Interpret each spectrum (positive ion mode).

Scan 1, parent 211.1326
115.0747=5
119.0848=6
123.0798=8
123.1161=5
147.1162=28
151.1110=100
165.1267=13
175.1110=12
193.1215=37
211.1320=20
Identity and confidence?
C12H19O3+; most likely C12H18O3 as [M+H]+. No structure assigned. Estimated probability 0.89. Retention time: 6.0 min.
Fragment ions: 211.1320 = C12H19O3+ precursor; 193.1215 = C12H17O2+ (loss of H2O); 175.1110 = C12H15O+ (loss of 2 H2O); 165.1267 = C11H17O+ (loss of CH2O2); 151.1110 = C10H15O+ (loss of C2H4O2); 147.1162 = C11H15+ (loss of CH2O2 + H2O); 123.1161 = C9H15+ (loss of C3H4O3); 123.0798 = C8H11O+ (loss of C4H8O2); 119.0848 = C9H11+ (loss of C3H8O3); 115.0747 = C6H11O2+ (loss of C6H8O)
Possible structures for C12H18O3 [M+H]+ (probability): Jasmonic acid, CCC=CCC1C(=O)CCC1CC(=O)O, p=21%; CCCc1oc(CCC(=O)O)c(C)c1C (in silico), p=9%; something else, p=70%

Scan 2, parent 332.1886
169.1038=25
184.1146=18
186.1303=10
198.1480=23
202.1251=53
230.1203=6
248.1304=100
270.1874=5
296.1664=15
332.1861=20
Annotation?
C16H30NO4S+; most likely C16H29NO4S as [M+H]+. No structure assigned. Estimated probability 0.92. Retention time: 6.1 min.
Fragment ions: 332.1861 = C16H30NO4S+ precursor; 296.1664 = C16H26NO2S+ (loss of 2 H2O); 270.1874 = C15H28NOS+ (loss of CH2O3); 248.1304 = C11H22NO3S+ (loss of C5H8O); 230.1203 = C11H20NO2S+ (loss of C5H10O2); 202.1251 = C10H20NOS+ (loss of C6H10O3); 198.1480 = C11H20NO2+ (loss of C5H10O2S); 186.1303 = C10H20NS+ (loss of C6H10O4); 184.1146 = C10H18NS+ (loss of C6H12O4); 169.1038 = C10H17S+ (loss of C6H13NO4)

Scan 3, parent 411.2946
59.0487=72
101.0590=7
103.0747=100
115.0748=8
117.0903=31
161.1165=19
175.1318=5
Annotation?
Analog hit: PPG (7) | CC(O)COC(C)COC(C)COC(C)COC(C)COC(C)COC(C)CO | [M+H]+ | delta -14.0157 | -CH2. (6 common, 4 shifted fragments) Formula C20H42O8, [M+H]+. Treat the relationship as a lead only. Retention time: 5.9 min.
Fragment ions: 175.1318 = C9H19O3+; 161.1165 = C8H17O3+; 117.0903 = C6H13O2+; 103.0747 = C5H11O2+; 59.0487 = C3H7O+

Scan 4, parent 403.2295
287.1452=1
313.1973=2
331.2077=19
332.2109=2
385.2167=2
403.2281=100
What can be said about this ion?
C18H36NaO8+; most likely C18H36O8 as [M+Na]+. No structure assigned. Class: Carboxylic acids and derivatives. Estimated probability 0.95. Retention time: 5.8 min.
Fragment ions: 403.2281 = C18H36NaO8+ precursor; 385.2167 = C18H34NaO7+ (loss of H2O); 331.2077 = C15H32NaO6+ (loss of C3H4O2); 313.1973 = C15H30NaO5+ (loss of C3H6O3); 287.1452 = C12H24NaO6+ (loss of C6H12O2)
Possible structures for C18H36O8 [M+Na]+ (probability): CCC(C)COCCOCCOCCOCCOCCOCCC(=O)O, p=39%; CCCCCOCCOCCOCCOCCOCCOCCC(=O)O, p=21%; CC(O)COC(C)COC(C)COC(C)COC(C)COCCC(=O)O, p=5%; something else, p=35%

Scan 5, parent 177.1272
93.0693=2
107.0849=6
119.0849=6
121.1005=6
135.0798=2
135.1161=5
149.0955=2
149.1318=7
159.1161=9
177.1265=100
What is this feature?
The ion is C12H17O+. Estimated probability 1.00. Retention time: 6.0 min.
Fragment ions: 177.1265 = C12H17O+ precursor; 159.1161 = C12H15+ (loss of H2O); 149.1318 = C11H17+ (loss of CO); 149.0955 = C10H13O+ (loss of C2H4); 135.1161 = C10H15+ (loss of C2H2O); 135.0798 = C9H11O+ (loss of C3H6); 121.1005 = C9H13+ (loss of C3H4O); 119.0849 = C9H11+ (loss of C3H6O); 107.0849 = C8H11+ (loss of C4H6O); 93.0693 = C7H9+ (loss of C5H8O)

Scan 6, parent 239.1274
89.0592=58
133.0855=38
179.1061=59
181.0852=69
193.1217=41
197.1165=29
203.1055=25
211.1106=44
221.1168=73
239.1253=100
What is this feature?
C13H19O4+; most likely C13H18O4 as [M+H]+. No structure assigned. Estimated probability 0.90. Retention time: 5.8 min.
Fragment ions: 239.1253 = C13H19O4+ precursor; 221.1168 = C13H17O3+ (loss of H2O); 203.1055 = C13H15O2+ (loss of 2 H2O); 197.1165 = C11H17O3+ (loss of C2H2O); 193.1217 = C12H17O2+ (loss of CH2O2); 181.0852 = C10H13O3+ (loss of C3H6O); 179.1061 = C11H15O2+ (loss of C2H4O2); 133.0855 = C6H13O3+ (loss of C7H6O); 89.0592 = C4H9O2+ (loss of C9H10O2)

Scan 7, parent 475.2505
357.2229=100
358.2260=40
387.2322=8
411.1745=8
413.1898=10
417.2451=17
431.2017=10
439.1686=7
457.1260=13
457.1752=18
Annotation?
C21H40NaO10+; most likely C21H40O10 as [M+Na]+. No structure assigned. This ion alone may not settle the call. Estimated probability 0.91. Retention time: 5.8 min.
Fragment ions: 417.2451 = C21H37O8+ (loss of H3NaO2); 387.2322 = C18H36NaO7+ (loss of C3H4O3); 357.2229 = C17H34NaO6+ (loss of C4H6O4)

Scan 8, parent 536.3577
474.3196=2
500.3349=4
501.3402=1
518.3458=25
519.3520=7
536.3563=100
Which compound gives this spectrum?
Best ion formula, uncertain: C30H50NO7+. Estimated probability 0.83. Retention time: 5.7 min.
Fragment ions: 536.3563 = C30H50NO7+ precursor; 518.3458 = C30H48NO6+ (loss of H2O); 500.3349 = C30H46NO5+ (loss of 2 H2O); 474.3196 = C28H44NO5+ (loss of C2H6O2)

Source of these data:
Source given for the study: environmental samples
Acquired on: LTQ Orbitrap Elite
Material: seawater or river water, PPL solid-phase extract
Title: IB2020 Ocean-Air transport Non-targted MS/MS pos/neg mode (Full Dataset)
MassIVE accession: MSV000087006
